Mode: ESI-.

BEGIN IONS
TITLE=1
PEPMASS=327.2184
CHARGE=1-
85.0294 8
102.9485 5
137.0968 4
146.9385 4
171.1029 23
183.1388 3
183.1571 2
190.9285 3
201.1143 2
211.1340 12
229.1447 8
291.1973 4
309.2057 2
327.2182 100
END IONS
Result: Tentative: FA 18:2;O3 (C18H32O5, [M-H]-). Class: fatty acid. RT 643 s. CE 30.
Fragment ions: m/z 85.0294 C4H5O2-; m/z 137.0968 C9H13O- (loss of C9H18O4); m/z 171.1029 C9H15O3- (loss of C9H16O2); m/z 183.1388 C11H19O2- (loss of C7H12O3); m/z 211.1340 C12H19O3- (loss of C6H12O2); m/z 229.1447 C12H21O4- (loss of C6H10O); m/z 291.1973 C18H27O3- (loss of 2 H2O); m/z 327.2182 precursor

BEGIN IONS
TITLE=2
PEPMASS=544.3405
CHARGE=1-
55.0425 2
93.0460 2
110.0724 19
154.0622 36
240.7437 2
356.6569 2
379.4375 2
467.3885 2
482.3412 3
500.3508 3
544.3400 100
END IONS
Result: Neutral formula C30H47N3O6 ([M-H]-); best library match His-CA, SMILES CC(CCC(=O)NC(Cc1c[nH]cn1)C(=O)O)C1CCC2C3C(O)CC4CC(O)CCC4(C)C3CC(O)C12C. The isomer His-bMCA (CC(CCC(=O)NC(Cc1c[nH]cn1)C(=O)O)C1CCC2C3C(O)C(O)C4CC(O)CCC4(C)C3CCC12C) fits about as well. RT 599 s. CE 30.
Fragment ions: m/z 93.0460 C5H5N2-; m/z 110.0724 C5H8N3-; m/z 154.0622 C6H8N3O2-; m/z 500.3508 C29H46N3O4- (loss of CO2); m/z 544.3400 precursor

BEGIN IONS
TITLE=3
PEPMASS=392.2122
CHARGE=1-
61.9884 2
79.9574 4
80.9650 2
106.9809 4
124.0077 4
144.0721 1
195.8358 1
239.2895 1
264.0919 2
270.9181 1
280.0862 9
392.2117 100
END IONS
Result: Ion formula C18H34NO6S-; adduct and structure open. Likely class: Fatty Acyls. RT 632 s. CE 30.
Fragment ions: m/z 80.9650 HO3S-; m/z 106.9809 C2H3O3S-; m/z 124.0077 C2H6NO3S-; m/z 264.0919 C10H18NO5S- (loss of C8H16O); m/z 280.0862 C10H18NO6S- (loss of C8H16); m/z 392.2117 precursor

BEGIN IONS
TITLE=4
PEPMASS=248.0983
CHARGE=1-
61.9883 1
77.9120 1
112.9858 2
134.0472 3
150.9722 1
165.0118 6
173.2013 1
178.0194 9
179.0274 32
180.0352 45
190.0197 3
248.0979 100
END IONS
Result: Likely formula C11H15N5S ([M-H]-, ion C11H14N5S-). Likely class: Imidazopyrimidines. RT 653 s. CE 30.
Fragment ions: m/z 134.0472 C5H4N5- (loss of C6H10S); m/z 165.0118 C5H3N5S-•; m/z 178.0194 C6H4N5S- (loss of C5H10); m/z 179.0274 C6H5N5S-•; m/z 180.0352 C6H6N5S- (loss of C5H8); m/z 190.0197 C7H4N5S- (loss of C4H10); m/z 248.0979 precursor
Chance of each structure for C11H15N5S [M-H]-: N-(3-methylbut-2-enyl)-2-methylsulfanyl-7H-purin-6-amine, CSc1nc(NCC=C(C)C)c2[nH]cnc2n1, p=43%; N-(3-methylbut-2-enyl)-8-methylsulfanyl-7H-purin-6-amine, CSc1nc2ncnc(NCC=C(C)C)c2[nH]1, p=9%; other, p=48%

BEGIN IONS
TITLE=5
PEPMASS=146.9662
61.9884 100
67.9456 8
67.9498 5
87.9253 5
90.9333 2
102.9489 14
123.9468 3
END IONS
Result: Not annotated. RT 624 s. CE 30.

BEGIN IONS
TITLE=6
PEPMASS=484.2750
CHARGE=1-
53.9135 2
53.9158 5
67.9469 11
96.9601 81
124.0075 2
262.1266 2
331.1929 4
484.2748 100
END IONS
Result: Likely formula C25H43NO6S ([M-H]-, ion C25H42NO6S-). Likely class: Steroids and steroid derivatives. RT 626 s. CE 30.
Fragment ions: m/z 96.9601 HO4S-; m/z 484.2748 precursor

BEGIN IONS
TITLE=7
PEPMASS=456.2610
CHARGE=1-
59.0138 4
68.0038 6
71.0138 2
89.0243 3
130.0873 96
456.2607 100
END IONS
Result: Best ion formula, uncertain: C23H38NO8-. Likely class: Carboxylic acids and derivatives. RT 639 s. CE 30.
Fragment ions: m/z 130.0873 C6H12NO2-; m/z 456.2607 precursor

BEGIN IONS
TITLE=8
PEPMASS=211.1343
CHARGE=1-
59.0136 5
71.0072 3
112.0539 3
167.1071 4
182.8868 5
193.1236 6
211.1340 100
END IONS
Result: Ion formula C12H19O3-; adduct and structure open. RT 606 s. CE 30.
Fragment ions: m/z 59.0136 C2H3O2- (loss of C10H16O); m/z 167.1071 C10H15O2- (loss of C2H4O); m/z 193.1236 C12H17O2- (loss of H2O); m/z 211.1340 precursor

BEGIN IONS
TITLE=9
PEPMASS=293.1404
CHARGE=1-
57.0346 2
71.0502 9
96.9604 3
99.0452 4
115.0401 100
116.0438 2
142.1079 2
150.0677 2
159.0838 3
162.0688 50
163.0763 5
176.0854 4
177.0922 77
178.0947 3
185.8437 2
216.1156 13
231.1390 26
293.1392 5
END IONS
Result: Ion formula C16H21O5-; adduct and structure open. RT 654 s. CE 30.
Fragment ions: m/z 71.0502 C4H7O-; m/z 99.0452 C5H7O2- (loss of C11H14O3); m/z 115.0401 C5H7O3- (loss of C11H14O2); m/z 162.0688 C10H10O2-•; m/z 163.0763 C10H11O2- (loss of C6H10O3); m/z 177.0922 C11H13O2- (loss of C5H8O3); m/z 216.1156 C14H16O2-•; m/z 231.1390 C15H19O2- (loss of CH2O3); m/z 293.1392 precursor

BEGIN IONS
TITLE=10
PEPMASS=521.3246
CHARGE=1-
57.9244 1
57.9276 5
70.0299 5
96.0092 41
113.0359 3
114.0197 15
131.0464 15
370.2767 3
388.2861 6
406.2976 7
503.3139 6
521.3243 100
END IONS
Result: [M-H]- of C28H46N2O7. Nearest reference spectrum Asn-CA, CC(CCC(=O)NC(CC(N)=O)C(=O)O)C1CCC2C3C(O)CC4CC(O)CCC4(C)C3CC(O)C12C; the fit is partial, so an isomer is as likely. RT 654 s. CE 30.
Fragment ions: m/z 70.0299 C3H4NO-; m/z 96.0092 C4H2NO2-; m/z 113.0359 C4H5N2O2-; m/z 114.0197 C4H4NO3-; m/z 131.0464 C4H7N2O3-; m/z 370.2767 C24H36NO2- (loss of C4H9NO5); m/z 388.2861 C24H38NO3- (loss of C4H7NO4); m/z 406.2976 C24H40NO4- (loss of C4H5NO3); m/z 503.3139 C28H43N2O6- (loss of H2O); m/z 521.3243 precursor

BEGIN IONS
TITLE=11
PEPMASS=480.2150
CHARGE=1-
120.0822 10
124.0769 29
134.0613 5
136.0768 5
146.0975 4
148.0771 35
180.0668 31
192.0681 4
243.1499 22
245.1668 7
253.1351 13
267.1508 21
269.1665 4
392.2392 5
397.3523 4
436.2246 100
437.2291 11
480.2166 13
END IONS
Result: Likely formula C26H31N3O6 ([M-H]-, ion C26H30N3O6-). Likely class: Tetrapyrroles and derivatives. RT 631 s. CE 30.
Fragment ions: m/z 120.0822 C8H10N-; m/z 124.0769 C7H10NO-; m/z 134.0613 C8H8NO-; m/z 136.0768 C8H10NO-; m/z 146.0975 C10H12N-; m/z 148.0771 C9H10NO-; m/z 180.0668 C9H10NO3-; m/z 243.1499 C15H19N2O-; m/z 245.1668 C15H21N2O-; m/z 253.1351 C16H17N2O-; m/z 267.1508 C17H19N2O-; m/z 269.1665 C17H21N2O-; m/z 436.2246 C25H30N3O4- (loss of CO2); m/z 480.2166 precursor

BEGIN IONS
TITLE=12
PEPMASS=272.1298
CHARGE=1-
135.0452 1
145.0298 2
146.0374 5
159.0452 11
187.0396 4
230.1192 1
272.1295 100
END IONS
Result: Likely formula C16H19NO3 ([M-H]-, ion C16H18NO3-). RT 623 s. CE 30.
Fragment ions: m/z 135.0452 C8H7O2- (loss of C8H11NO); m/z 145.0298 C9H5O2- (loss of C7H13NO); m/z 146.0374 C9H6O2-•; m/z 159.0452 C10H7O2- (loss of C6H11NO); m/z 187.0396 C11H7O3- (loss of C5H11N); m/z 230.1192 C14H16NO2- (loss of C2H2O); m/z 272.1295 precursor
Chance of each structure for C16H19NO3 [M-H]-: O=C(C=CC=Cc1ccc(O)c(O)c1)N1CCCCC1, p=24%; other, p=76%

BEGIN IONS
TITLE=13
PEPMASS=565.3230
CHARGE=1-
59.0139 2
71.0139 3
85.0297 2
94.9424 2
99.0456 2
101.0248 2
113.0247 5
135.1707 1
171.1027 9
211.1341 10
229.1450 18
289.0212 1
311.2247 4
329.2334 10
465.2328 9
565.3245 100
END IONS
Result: Ion formula C27H49O12-; adduct and structure open. RT 609 s. CE 30.
Fragment ions: m/z 59.0139 C2H3O2-; m/z 71.0139 C3H3O2-; m/z 85.0297 C4H5O2-; m/z 99.0456 C5H7O2-; m/z 101.0248 C4H5O3-; m/z 113.0247 C5H5O3-; m/z 171.1027 C9H15O3-; m/z 211.1341 C12H19O3-; m/z 229.1450 C12H21O4-; m/z 289.0212 C10H9O10-; m/z 329.2334 C18H33O5-; m/z 465.2328 C21H37O11- (loss of C6H12O); m/z 565.3245 precursor

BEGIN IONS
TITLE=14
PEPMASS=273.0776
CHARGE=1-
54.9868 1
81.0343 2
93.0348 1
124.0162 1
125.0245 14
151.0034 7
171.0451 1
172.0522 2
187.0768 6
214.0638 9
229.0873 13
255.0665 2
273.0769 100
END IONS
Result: Likely formula C15H14O5 ([M-H]-, ion C15H13O5-). RT 631 s. CE 30.
Fragment ions: m/z 81.0343 C5H5O- (loss of C10H8O4); m/z 93.0348 C6H5O- (loss of C9H8O4); m/z 124.0162 C6H4O3-•; m/z 125.0245 C6H5O3- (loss of C9H8O2); m/z 171.0451 C11H7O2- (loss of C4H6O3); m/z 172.0522 C11H8O2-•; m/z 187.0768 C12H11O2- (loss of C3H2O3); m/z 214.0638 C13H10O3-•; m/z 229.0873 C14H13O3- (loss of CO2); m/z 255.0665 C15H11O4- (loss of H2O); m/z 273.0769 precursor
Chance of each structure for C15H14O5 [M-H]-: COc1ccc(CC(=O)c2c(O)cc(O)cc2O)cc1, p=13%; phloretin, O=C(CCc1ccc(O)cc1)c1c(O)cc(O)cc1O, p=13%; other, p=74%

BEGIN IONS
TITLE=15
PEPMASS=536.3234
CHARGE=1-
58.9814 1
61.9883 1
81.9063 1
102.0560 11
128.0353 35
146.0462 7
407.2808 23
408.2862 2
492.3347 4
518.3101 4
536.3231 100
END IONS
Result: Ion formula C29H46NO8-; adduct and structure open. Likely class: Steroids and steroid derivatives. RT 608 s. CE 30.
Fragment ions: m/z 102.0560 C4H8NO2-; m/z 128.0353 C5H6NO3-; m/z 146.0462 C5H8NO4-; m/z 407.2808 C24H39O5- (loss of C5H7NO3); m/z 492.3347 C28H46NO6- (loss of CO2); m/z 518.3101 C29H44NO7- (loss of H2O); m/z 536.3231 precursor

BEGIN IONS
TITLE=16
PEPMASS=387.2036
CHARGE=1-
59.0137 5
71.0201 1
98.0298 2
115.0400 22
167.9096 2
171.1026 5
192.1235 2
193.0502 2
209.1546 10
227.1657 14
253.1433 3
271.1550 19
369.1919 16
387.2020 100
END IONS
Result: Likely formula C19H32O8 ([M-H]-, ion C19H31O8-). Likely class: Fatty Acyls. RT 642 s. CE 30.
Fragment ions: m/z 59.0137 C2H3O2-; m/z 115.0400 C5H7O3-; m/z 171.1026 C9H15O3-; m/z 193.0502 C10H9O4- (loss of C9H22O4); m/z 209.1546 C13H21O2- (loss of C6H10O6); m/z 227.1657 C13H23O3- (loss of C6H8O5); m/z 253.1433 C14H21O4- (loss of C5H10O4); m/z 271.1550 C14H23O5- (loss of C5H8O3); m/z 369.1919 C19H29O7- (loss of H2O); m/z 387.2020 precursor

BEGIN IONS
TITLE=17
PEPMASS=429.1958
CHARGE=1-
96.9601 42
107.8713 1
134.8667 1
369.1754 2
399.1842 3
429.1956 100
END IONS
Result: Likely formula C21H34O7S ([M-H]-, ion C21H33O7S-). Likely class: Steroids and steroid derivatives. RT 619 s. CE 30.
Fragment ions: m/z 96.9601 HO4S-; m/z 369.1754 C19H29O5S- (loss of C2H4O2); m/z 399.1842 C20H31O6S- (loss of CH2O); m/z 429.1956 precursor
Chance of each structure for C21H34O7S [M-H]-: CC12CCC(OS(=O)(=O)O)CC1CCC1C2CCC2(C)C1CCC2(O)C(=O)CO, p=28%; ptilosteroid C, C=CC1CC(O)C2C3CCC4C(O)C(O)C(OS(=O)(=O)O)CC4(C)C3CCC12C, p=7%; Ptilosteroid B, C=CC1C(O)CC2C3CCC4C(O)C(O)C(OS(=O)(=O)O)CC4(C)C3CCC12C, p=4%; other, p=61%

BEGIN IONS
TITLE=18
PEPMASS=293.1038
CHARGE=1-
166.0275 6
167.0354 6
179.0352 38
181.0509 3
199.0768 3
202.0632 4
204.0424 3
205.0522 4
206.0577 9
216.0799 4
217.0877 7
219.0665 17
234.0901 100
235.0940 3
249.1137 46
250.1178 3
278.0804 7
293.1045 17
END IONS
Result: Ion formula C15H17O6-; adduct and structure open. RT 622 s. CE 30.
Fragment ions: m/z 167.0354 C8H7O4- (loss of C7H10O2); m/z 179.0352 C9H7O4- (loss of C6H10O2); m/z 217.0877 C13H13O3- (loss of C2H4O3); m/z 219.0665 C12H11O4- (loss of C3H6O2); m/z 234.0901 C13H14O4-•; m/z 249.1137 C14H17O4- (loss of CO2); m/z 293.1045 precursor

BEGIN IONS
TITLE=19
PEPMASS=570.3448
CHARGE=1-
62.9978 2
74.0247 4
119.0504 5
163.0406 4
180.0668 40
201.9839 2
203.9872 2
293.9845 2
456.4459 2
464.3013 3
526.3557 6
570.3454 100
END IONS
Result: [M-H]- of C33H49NO7. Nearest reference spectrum Tyr-CA, CC(CCC(=O)NC(Cc1ccc(O)cc1)C(=O)O)C1CCC2C3C(O)CC4CC(O)CCC4(C)C3CC(O)C12C; the fit is partial, so an isomer is as likely. Could also be Tyr-aMCA (CC(CCC(=O)NC(Cc1ccc(O)cc1)C(=O)O)C1CCC2C3C(O)C(O)C4CC(O)CCC4(C)C3CCC12C). RT 641 s. CE 30.
Fragment ions: m/z 74.0247 C2H4NO2-; m/z 119.0504 C8H7O-; m/z 163.0406 C9H7O3-; m/z 180.0668 C9H10NO3-; m/z 464.3013 C26H42NO6- (loss of C7H6O); m/z 526.3557 C32H48NO5- (loss of CO2); m/z 570.3454 precursor

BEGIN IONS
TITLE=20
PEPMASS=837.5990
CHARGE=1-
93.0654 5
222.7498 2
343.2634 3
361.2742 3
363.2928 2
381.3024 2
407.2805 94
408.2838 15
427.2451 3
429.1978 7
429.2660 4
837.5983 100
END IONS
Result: Unassigned. RT 607 s. CE 30.

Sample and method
MS platform: Thermo Scientific Q Exactive Plus
